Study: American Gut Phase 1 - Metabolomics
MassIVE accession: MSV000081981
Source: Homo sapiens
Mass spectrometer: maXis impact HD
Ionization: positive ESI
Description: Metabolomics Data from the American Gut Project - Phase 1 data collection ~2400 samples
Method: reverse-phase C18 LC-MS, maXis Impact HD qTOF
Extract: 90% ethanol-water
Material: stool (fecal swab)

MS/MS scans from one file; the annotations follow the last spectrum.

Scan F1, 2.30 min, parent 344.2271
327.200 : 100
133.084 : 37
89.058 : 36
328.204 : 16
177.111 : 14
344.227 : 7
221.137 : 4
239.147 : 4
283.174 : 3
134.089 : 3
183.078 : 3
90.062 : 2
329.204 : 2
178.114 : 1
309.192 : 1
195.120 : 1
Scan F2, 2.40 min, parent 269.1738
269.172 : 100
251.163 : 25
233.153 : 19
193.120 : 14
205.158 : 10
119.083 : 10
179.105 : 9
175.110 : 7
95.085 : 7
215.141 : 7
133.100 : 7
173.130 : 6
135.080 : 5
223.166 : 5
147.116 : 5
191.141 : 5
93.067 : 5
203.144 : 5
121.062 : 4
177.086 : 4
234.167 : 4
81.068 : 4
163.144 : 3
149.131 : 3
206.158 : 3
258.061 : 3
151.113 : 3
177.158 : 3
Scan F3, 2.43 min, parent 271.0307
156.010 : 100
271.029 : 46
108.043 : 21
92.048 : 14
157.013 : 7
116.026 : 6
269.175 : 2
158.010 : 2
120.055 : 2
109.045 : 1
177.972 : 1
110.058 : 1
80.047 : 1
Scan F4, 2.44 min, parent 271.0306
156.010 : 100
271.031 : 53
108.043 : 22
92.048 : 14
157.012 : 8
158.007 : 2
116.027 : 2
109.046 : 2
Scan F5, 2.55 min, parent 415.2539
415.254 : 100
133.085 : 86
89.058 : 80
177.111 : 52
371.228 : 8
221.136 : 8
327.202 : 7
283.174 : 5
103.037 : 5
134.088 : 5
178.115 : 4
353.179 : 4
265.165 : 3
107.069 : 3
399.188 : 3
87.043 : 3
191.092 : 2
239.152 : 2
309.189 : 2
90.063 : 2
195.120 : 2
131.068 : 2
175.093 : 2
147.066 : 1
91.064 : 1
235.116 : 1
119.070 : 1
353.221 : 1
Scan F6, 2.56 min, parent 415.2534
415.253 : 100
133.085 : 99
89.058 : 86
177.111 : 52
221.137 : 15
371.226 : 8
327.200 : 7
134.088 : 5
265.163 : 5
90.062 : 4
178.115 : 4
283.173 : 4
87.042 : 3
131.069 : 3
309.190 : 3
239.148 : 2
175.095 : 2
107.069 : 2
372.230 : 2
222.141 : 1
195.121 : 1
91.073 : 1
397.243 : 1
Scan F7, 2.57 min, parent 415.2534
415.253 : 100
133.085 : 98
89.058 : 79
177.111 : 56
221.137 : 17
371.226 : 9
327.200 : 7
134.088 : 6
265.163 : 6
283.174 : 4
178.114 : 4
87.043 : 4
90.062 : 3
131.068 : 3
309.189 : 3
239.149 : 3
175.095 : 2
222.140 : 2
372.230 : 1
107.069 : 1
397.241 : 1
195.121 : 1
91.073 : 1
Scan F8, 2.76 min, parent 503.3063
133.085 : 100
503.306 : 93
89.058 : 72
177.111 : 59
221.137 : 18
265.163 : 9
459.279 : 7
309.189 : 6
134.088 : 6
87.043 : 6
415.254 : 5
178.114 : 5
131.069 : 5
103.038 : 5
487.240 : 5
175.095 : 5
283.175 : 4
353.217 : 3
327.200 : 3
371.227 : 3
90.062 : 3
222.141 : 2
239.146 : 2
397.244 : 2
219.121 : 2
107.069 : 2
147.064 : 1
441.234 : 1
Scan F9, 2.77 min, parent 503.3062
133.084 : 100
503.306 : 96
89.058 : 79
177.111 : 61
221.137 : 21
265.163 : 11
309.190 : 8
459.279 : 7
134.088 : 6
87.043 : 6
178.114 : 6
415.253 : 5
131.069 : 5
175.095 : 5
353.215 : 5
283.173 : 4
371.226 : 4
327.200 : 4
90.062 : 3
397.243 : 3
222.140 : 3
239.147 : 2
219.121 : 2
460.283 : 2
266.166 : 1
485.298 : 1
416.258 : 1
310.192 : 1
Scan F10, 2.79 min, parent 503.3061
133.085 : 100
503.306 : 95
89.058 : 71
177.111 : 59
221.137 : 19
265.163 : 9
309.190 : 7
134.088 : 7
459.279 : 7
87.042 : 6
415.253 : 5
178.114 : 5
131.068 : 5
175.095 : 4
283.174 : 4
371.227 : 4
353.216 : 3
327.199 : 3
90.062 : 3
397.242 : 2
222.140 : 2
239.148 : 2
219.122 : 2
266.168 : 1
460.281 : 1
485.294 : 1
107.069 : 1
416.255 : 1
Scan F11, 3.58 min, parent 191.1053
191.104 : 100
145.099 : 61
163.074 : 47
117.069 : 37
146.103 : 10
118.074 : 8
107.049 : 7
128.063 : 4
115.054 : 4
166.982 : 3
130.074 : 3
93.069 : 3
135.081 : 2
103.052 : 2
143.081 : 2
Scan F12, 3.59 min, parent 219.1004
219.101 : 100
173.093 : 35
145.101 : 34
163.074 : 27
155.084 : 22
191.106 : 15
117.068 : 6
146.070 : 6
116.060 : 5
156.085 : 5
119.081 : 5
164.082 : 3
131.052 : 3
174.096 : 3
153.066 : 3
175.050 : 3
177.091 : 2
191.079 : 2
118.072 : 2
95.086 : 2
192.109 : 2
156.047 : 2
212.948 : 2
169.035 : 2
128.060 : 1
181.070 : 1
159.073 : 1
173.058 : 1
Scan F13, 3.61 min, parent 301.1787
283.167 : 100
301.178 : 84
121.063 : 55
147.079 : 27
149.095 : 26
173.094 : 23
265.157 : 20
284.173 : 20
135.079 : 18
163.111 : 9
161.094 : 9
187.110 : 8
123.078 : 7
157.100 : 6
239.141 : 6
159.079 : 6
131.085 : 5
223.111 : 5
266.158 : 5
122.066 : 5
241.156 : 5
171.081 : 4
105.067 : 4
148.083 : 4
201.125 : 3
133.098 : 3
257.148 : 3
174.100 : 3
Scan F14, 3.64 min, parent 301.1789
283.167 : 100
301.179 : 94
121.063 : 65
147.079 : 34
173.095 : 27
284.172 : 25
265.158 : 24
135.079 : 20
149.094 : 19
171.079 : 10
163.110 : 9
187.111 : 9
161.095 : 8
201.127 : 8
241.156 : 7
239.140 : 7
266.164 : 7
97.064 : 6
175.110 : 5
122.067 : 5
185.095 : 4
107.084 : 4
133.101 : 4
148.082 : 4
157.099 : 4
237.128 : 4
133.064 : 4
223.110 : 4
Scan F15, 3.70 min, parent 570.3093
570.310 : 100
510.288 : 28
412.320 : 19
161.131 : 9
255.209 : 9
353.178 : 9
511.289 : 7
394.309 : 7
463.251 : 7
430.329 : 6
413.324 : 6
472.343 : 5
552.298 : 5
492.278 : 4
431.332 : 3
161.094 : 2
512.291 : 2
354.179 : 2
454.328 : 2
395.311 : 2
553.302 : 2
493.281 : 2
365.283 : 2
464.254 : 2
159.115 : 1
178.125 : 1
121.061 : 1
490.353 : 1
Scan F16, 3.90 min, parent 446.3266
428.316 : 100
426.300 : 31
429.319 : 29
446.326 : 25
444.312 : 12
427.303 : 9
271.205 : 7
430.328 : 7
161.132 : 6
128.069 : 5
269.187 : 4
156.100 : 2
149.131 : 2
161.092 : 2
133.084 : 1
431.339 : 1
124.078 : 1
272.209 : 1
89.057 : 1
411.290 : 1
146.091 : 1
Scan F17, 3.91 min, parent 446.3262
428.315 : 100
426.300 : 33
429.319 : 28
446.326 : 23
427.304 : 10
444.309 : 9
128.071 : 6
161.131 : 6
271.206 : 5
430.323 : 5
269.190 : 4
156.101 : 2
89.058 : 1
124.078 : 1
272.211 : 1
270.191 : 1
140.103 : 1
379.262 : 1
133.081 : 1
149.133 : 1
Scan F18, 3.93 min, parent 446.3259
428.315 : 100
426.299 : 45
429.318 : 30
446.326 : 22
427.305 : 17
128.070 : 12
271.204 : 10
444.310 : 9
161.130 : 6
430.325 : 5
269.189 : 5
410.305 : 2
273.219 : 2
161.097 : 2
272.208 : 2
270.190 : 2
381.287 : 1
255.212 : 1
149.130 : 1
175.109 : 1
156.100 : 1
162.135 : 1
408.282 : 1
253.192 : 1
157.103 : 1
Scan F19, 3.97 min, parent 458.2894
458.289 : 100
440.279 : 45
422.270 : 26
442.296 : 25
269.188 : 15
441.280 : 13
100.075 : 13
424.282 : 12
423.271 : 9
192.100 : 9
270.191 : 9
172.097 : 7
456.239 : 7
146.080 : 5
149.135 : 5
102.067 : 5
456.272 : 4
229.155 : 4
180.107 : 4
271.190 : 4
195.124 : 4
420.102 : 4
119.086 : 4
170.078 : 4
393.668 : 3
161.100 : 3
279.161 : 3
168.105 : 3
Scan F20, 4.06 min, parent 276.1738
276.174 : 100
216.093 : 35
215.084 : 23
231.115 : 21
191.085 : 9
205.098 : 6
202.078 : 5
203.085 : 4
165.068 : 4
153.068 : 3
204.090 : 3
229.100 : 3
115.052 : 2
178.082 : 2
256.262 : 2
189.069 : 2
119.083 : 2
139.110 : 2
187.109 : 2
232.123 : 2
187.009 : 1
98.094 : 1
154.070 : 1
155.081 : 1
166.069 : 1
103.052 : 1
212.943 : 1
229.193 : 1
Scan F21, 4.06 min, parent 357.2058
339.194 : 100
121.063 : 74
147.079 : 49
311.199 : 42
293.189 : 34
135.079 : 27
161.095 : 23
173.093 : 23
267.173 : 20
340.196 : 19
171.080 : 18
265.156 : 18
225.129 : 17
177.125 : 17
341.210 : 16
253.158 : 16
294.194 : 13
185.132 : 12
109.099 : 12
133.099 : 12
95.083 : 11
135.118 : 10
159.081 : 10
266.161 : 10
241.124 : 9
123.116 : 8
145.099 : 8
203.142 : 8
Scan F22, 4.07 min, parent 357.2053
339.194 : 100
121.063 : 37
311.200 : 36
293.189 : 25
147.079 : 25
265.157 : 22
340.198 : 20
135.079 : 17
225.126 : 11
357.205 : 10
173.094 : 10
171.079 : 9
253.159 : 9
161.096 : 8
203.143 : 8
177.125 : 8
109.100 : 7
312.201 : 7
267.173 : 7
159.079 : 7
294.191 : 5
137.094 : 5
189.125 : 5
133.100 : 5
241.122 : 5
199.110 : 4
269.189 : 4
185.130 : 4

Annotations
F1 (344.2271): Best structure, with high confidence: heptaethylene glycol, OCCOCCOCCOCCOCCOCCOCCO (C14H30O8, [M+NH4]+).
Chance of each structure for C14H30O8 [M+NH4]+: heptaethylene glycol, OCCOCCOCCOCCOCCOCCOCCO: 0.97; not listed: 0.03
Fragment ions: m/z 89.058 C4H9O2+; m/z 133.084 C6H13O3+; m/z 177.111 C8H17O4+ loss of C6H17NO4; m/z 327.200 C14H31O8+ loss of NH3; m/z 344.227 C14H34NO8+ (precursor)
F2 (269.1738): The ion is C15H25O4+.
Fragment ions: m/z 95.085 C7H11+ loss of C8H14O4; m/z 133.100 C10H13+ loss of C5H12O4; m/z 135.080 C9H11O+ loss of C6H14O3; m/z 147.116 C11H15+ loss of C4H10O4; m/z 149.131 C11H17+ loss of C4H8O4; m/z 175.110 C12H15O+ loss of C3H10O3; m/z 179.105 C11H15O2+ loss of C4H10O2; m/z 191.141 C13H19O+ loss of C2H6O3; m/z 193.120 C12H17O2+ loss of C3H8O2; m/z 205.158 C14H21O+ loss of CH2O2 + H2O; m/z 215.141 C15H19O+ loss of 3 H2O; m/z 223.166 C14H23O2+ loss of CH2O2; m/z 233.153 C15H21O2+ loss of 2 H2O; m/z 251.163 C15H23O3+ loss of H2O; m/z 269.172 C15H25O4+ (precursor)
F3 (271.0307): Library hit: sulfamethizole; C9H10N4O2S2; [M+H]+; Cc1nnc(NS(=O)(=O)c2ccc(N)cc2)s1.
Fragment ions: m/z 92.048 C6H6N+ loss of C3H5N3O2S2; m/z 108.043 C6H6NO+ loss of C3H5N3OS2; m/z 116.026 C3H6N3S+ loss of C6H5NO2S; m/z 156.010 C6H6NO2S+ loss of C3H5N3S; m/z 271.029 C9H11N4O2S2+ (precursor)
F4 (271.0306): C9H10N4O2S2, seen as [M+H]+. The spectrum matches sulfamethizole, Cc1nnc(NS(=O)(=O)c2ccc(N)cc2)s1 (MSI level 2).
Fragment ions: m/z 92.048 C6H6N+ loss of C3H5N3O2S2; m/z 108.043 C6H6NO+ loss of C3H5N3OS2; m/z 116.027 C3H6N3S+ loss of C6H5NO2S; m/z 156.010 C6H6NO2S+ loss of C3H5N3S; m/z 158.007 C6H8NS2+ loss of C3H3N3O2; m/z 271.031 C9H11N4O2S2+ (precursor)
F5 (415.2539): Putatively Nonaethylene glycol (C18H38O10, [M+H]+): OCCOCCOCCOCCOCCOCCOCCOCCOCCO.
Fragment ions: m/z 87.043 C4H7O2+; m/z 89.058 C4H9O2+; m/z 107.069 C4H11O3+; m/z 133.085 C6H13O3+; m/z 177.111 C8H17O4+; m/z 195.120 C8H19O5+; m/z 221.136 C10H21O5+ loss of C8H18O5; m/z 283.174 C12H27O7+ loss of C6H12O3; m/z 309.189 C14H29O7+ loss of C4H10O3; m/z 371.228 C16H35O9+ loss of C2H4O; m/z 415.254 C18H39O10+ (precursor)
F6 (415.2534): C18H38O10, seen as [M+H]+. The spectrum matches Nonaethylene glycol, OCCOCCOCCOCCOCCOCCOCCOCCOCCO (MSI level 2).
Fragment ions: m/z 87.042 C4H7O2+; m/z 89.058 C4H9O2+; m/z 107.069 C4H11O3+; m/z 131.069 C6H11O3+; m/z 133.085 C6H13O3+; m/z 175.095 C8H15O4+; m/z 177.111 C8H17O4+; m/z 195.121 C8H19O5+; m/z 221.137 C10H21O5+ loss of C8H18O5; m/z 239.148 C10H23O6+ loss of C8H16O4; m/z 265.163 C12H25O6+ loss of C6H14O4; m/z 283.173 C12H27O7+ loss of C6H12O3; m/z 309.190 C14H29O7+ loss of C4H10O3; m/z 327.200 C14H31O8+ loss of C4H8O2; m/z 371.226 C16H35O9+ loss of C2H4O; m/z 397.243 C18H37O9+ loss of H2O; m/z 415.253 C18H39O10+ (precursor)
F7 (415.2534): C18H38O10, seen as [M+H]+. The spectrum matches Nonaethylene glycol, OCCOCCOCCOCCOCCOCCOCCOCCOCCO (MSI level 2).
Fragment ions: m/z 87.043 C4H7O2+; m/z 89.058 C4H9O2+; m/z 107.069 C4H11O3+; m/z 131.068 C6H11O3+; m/z 133.085 C6H13O3+; m/z 175.095 C8H15O4+; m/z 177.111 C8H17O4+; m/z 195.121 C8H19O5+; m/z 221.137 C10H21O5+ loss of C8H18O5; m/z 239.149 C10H23O6+ loss of C8H16O4; m/z 265.163 C12H25O6+ loss of C6H14O4; m/z 283.174 C12H27O7+ loss of C6H12O3; m/z 309.189 C14H29O7+ loss of C4H10O3; m/z 327.200 C14H31O8+ loss of C4H8O2; m/z 371.226 C16H35O9+ loss of C2H4O; m/z 397.241 C18H37O9+ loss of H2O; m/z 415.253 C18H39O10+ (precursor)
F8 (503.3063): Putatively undecaethylene glycol (C22H46O12, [M+H]+): O(CCOCCOCCOCCO)CCOCCOCCOCCOCCOCCOCCO.
Fragment ions: m/z 87.043 C4H7O2+; m/z 89.058 C4H9O2+; m/z 107.069 C4H11O3+; m/z 131.069 C6H11O3+; m/z 133.085 C6H13O3+; m/z 175.095 C8H15O4+; m/z 177.111 C8H17O4+; m/z 221.137 C10H21O5+; m/z 239.146 C10H23O6+; m/z 265.163 C12H25O6+; m/z 283.175 C12H27O7+; m/z 327.200 C14H31O8+ loss of C8H16O4; m/z 503.306 C22H47O12+ (precursor)
F9 (503.3062): undecaethylene glycol, C22H46O12, [M+H]+, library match (level 2). SMILES O(CCOCCOCCOCCO)CCOCCOCCOCCOCCOCCOCCO.
Fragment ions: m/z 87.043 C4H7O2+; m/z 89.058 C4H9O2+; m/z 131.069 C6H11O3+; m/z 133.084 C6H13O3+; m/z 175.095 C8H15O4+; m/z 177.111 C8H17O4+; m/z 221.137 C10H21O5+; m/z 239.147 C10H23O6+; m/z 265.163 C12H25O6+; m/z 283.173 C12H27O7+; m/z 327.200 C14H31O8+ loss of C8H16O4; m/z 503.306 C22H47O12+ (precursor)
F10 (503.3061): [M+H]+, C22H46O12, OCCOCCOCCOCCOCCOCCOCCOCCOCCOCCOCCO, undecaethylene glycol [level 2].
Fragment ions: m/z 87.042 C4H7O2+; m/z 89.058 C4H9O2+; m/z 107.069 C4H11O3+; m/z 131.068 C6H11O3+; m/z 133.085 C6H13O3+; m/z 175.095 C8H15O4+; m/z 177.111 C8H17O4+; m/z 221.137 C10H21O5+; m/z 239.148 C10H23O6+; m/z 265.163 C12H25O6+; m/z 283.174 C12H27O7+; m/z 327.199 C14H31O8+ loss of C8H16O4; m/z 503.306 C22H47O12+ (precursor)
F11 (191.1053): The ion is C12H15O2+. May be an in-source fragment.
Fragment ions: m/z 93.069 C7H9+ loss of C5H6O2; m/z 107.049 C7H7O+ loss of C5H8O; m/z 115.054 C9H7+ loss of C3H8O2; m/z 117.069 C9H9+ loss of C3H6O2; m/z 145.099 C11H13+ loss of CH2O2; m/z 163.074 C10H11O2+ loss of C2H4; m/z 191.104 C12H15O2+ (precursor)
F12 (219.1004): The ion is C13H15O3+.
Fragment ions: m/z 117.068 C9H9+ loss of C4H6O3; m/z 145.101 C11H13+ loss of C2H2O3; m/z 155.084 C12H11+ loss of CH2O2 + H2O; m/z 163.074 C10H11O2+ loss of C3H4O; m/z 173.058 C11H9O2+ loss of C2H6O; m/z 173.093 C12H13O+ loss of CH2O2; m/z 177.091 C11H13O2+ loss of C2H2O; m/z 191.106 C12H15O2+ loss of CO; m/z 219.101 C13H15O3+ (precursor)
F13 (301.1787): The ion is C19H25O3+.
Fragment ions: m/z 121.063 C8H9O+ loss of C11H16O2; m/z 123.078 C8H11O+ loss of C11H14O2; m/z 131.085 C10H11+ loss of C9H14O3; m/z 135.079 C9H11O+ loss of C10H14O2; m/z 147.079 C10H11O+ loss of C9H14O2; m/z 149.095 C10H13O+ loss of C9H12O2; m/z 157.100 C12H13+ loss of C7H12O3; m/z 159.079 C11H11O+ loss of C8H14O2; m/z 161.094 C11H13O+ loss of C8H12O2; m/z 163.111 C11H15O+ loss of C8H10O2; m/z 173.094 C12H13O+ loss of C7H12O2; m/z 187.110 C13H15O+ loss of C6H10O2; m/z 223.111 C16H15O+ loss of C3H10O2; m/z 239.141 C17H19O+ loss of C2H6O2; m/z 241.156 C17H21O+ loss of C2H4O2; m/z 265.157 C19H21O+ loss of 2 H2O; m/z 283.167 C19H23O2+ loss of H2O; m/z 301.178 C19H25O3+ (precursor)
F14 (301.1789): The ion is C19H25O3+.
Fragment ions: m/z 97.064 C6H9O+; m/z 107.084 C8H11+ loss of C11H14O3; m/z 121.063 C8H9O+ loss of C11H16O2; m/z 133.064 C9H9O+ loss of C10H16O2; m/z 133.101 C10H13+ loss of C9H12O3; m/z 135.079 C9H11O+ loss of C10H14O2; m/z 147.079 C10H11O+ loss of C9H14O2; m/z 149.094 C10H13O+ loss of C9H12O2; m/z 161.095 C11H13O+ loss of C8H12O2; m/z 163.110 C11H15O+ loss of C8H10O2; m/z 171.079 C12H11O+ loss of C7H14O2; m/z 173.095 C12H13O+ loss of C7H12O2; m/z 175.110 C12H15O+ loss of C7H10O2; m/z 185.095 C13H13O+ loss of C6H12O2; m/z 187.111 C13H15O+ loss of C6H10O2; m/z 201.127 C14H17O+ loss of C5H8O2; m/z 239.140 C17H19O+ loss of C2H6O2; m/z 241.156 C17H21O+ loss of C2H4O2; m/z 265.158 C19H21O+ loss of 2 H2O; m/z 283.167 C19H23O2+ loss of H2O; m/z 301.179 C19H25O3+ (precursor)
F15 (570.3093): C29H48NO8S+; most likely C29H47NO8S as [M+H]+. No structure assigned. Likely class: Steroids and steroid derivatives.
Fragment ions: m/z 159.115 C12H15+; m/z 161.094 C11H13O+; m/z 161.131 C12H17+; m/z 178.125 C8H20NOS+; m/z 255.209 C19H27+; m/z 353.178 C19H29O4S+; m/z 454.328 C26H48NO3S+ loss of C3O5; m/z 463.251 C26H39O5S+ loss of C3H9NO3; m/z 492.278 C27H42NO5S+ loss of C2H6O3; m/z 510.288 C27H44NO6S+ loss of C2H4O2; m/z 552.298 C29H46NO7S+ loss of H2O; m/z 570.310 C29H48NO8S+ (precursor)
F16 (446.3266): The ion is C27H44NO4+. Likely class: Steroids and steroid derivatives.
Fragment ions: m/z 128.069 C6H10NO2+; m/z 161.132 C12H17+; m/z 271.205 C19H27O+ loss of C8H17NO3; m/z 428.316 C27H42NO3+ loss of H2O; m/z 446.326 C27H44NO4+ (precursor)
F17 (446.3262): The ion is C27H44NO4+.
Fragment ions: m/z 128.071 C6H10NO2+; m/z 161.131 C12H17+; m/z 271.206 C19H27O+ loss of C8H17NO3; m/z 428.315 C27H42NO3+ loss of H2O; m/z 446.326 C27H44NO4+ (precursor)
F18 (446.3259): The ion is C27H44NO4+.
Fragment ions: m/z 128.070 C6H10NO2+; m/z 161.130 C12H17+; m/z 269.189 C19H25O+ loss of C8H19NO3; m/z 271.204 C19H27O+ loss of C8H17NO3; m/z 428.315 C27H42NO3+ loss of H2O; m/z 446.326 C27H44NO4+ (precursor)
F19 (458.2894): The ion is C27H40NO5+.
Fragment ions: m/z 100.075 C5H10NO+; m/z 119.086 C9H11+; m/z 146.080 C6H12NO3+; m/z 172.097 C8H14NO3+; m/z 192.100 C11H14NO2+; m/z 229.155 C16H21O+; m/z 269.188 C19H25O+ loss of C8H15NO4; m/z 440.279 C27H38NO4+ loss of H2O; m/z 458.289 C27H40NO5+ (precursor)
F20 (276.1738): The ion is C20H22N+. Likely class: Dibenzocycloheptenes.
Fragment ions: m/z 153.068 C12H9+ loss of C8H13N; m/z 165.068 C13H9+ loss of C7H13N; m/z 189.069 C15H9+ loss of C5H13N; m/z 191.085 C15H11+ loss of C5H11N; m/z 203.085 C16H11+ loss of C4H11N; m/z 205.098 C16H13+ loss of C4H9N; m/z 231.115 C18H15+ loss of C2H7N; m/z 276.174 C20H22N+ (precursor)
F21 (357.2058): The ion is C22H29O4+.
Fragment ions: m/z 109.099 C8H13+; m/z 121.063 C8H9O+; m/z 123.116 C9H15+; m/z 133.099 C10H13+; m/z 135.079 C9H11O+; m/z 145.099 C11H13+; m/z 147.079 C10H11O+; m/z 161.095 C11H13O+ loss of C11H16O3; m/z 171.080 C12H11O+ loss of C10H18O3; m/z 177.125 C12H17O+ loss of C10H12O3; m/z 185.132 C14H17+ loss of C8H12O4; m/z 203.142 C14H19O+ loss of C8H10O3; m/z 253.158 C18H21O+ loss of C4H8O3; m/z 265.156 C19H21O+ loss of C3H8O3; m/z 267.173 C19H23O+ loss of C3H6O3; m/z 293.189 C21H25O+ loss of CH2O2 + H2O; m/z 311.199 C21H27O2+ loss of CH2O2; m/z 339.194 C22H27O3+ loss of H2O
F22 (357.2053): The ion is C22H29O4+. Likely class: Steroids and steroid derivatives.
Fragment ions: m/z 109.100 C8H13+; m/z 121.063 C8H9O+; m/z 133.100 C10H13+; m/z 135.079 C9H11O+; m/z 137.094 C9H13O+; m/z 147.079 C10H11O+; m/z 159.079 C11H11O+ loss of C11H18O3; m/z 161.096 C11H13O+ loss of C11H16O3; m/z 171.079 C12H11O+ loss of C10H18O3; m/z 173.094 C12H13O+ loss of C10H16O3; m/z 177.125 C12H17O+ loss of C10H12O3; m/z 185.130 C14H17+ loss of C8H12O4; m/z 189.125 C13H17O+ loss of C9H12O3; m/z 199.110 C14H15O+ loss of C8H14O3; m/z 203.143 C14H19O+ loss of C8H10O3; m/z 225.126 C16H17O+ loss of C6H12O3; m/z 241.122 C16H17O2+ loss of C6H12O2; m/z 265.157 C19H21O+ loss of C3H8O3; m/z 267.173 C19H23O+ loss of C3H6O3; m/z 269.189 C19H25O+ loss of C3H4O3; m/z 293.189 C21H25O+ loss of CH2O2 + H2O; m/z 311.200 C21H27O2+ loss of CH2O2; m/z 339.194 C22H27O3+ loss of H2O; m/z 357.205 C22H29O4+ (precursor)
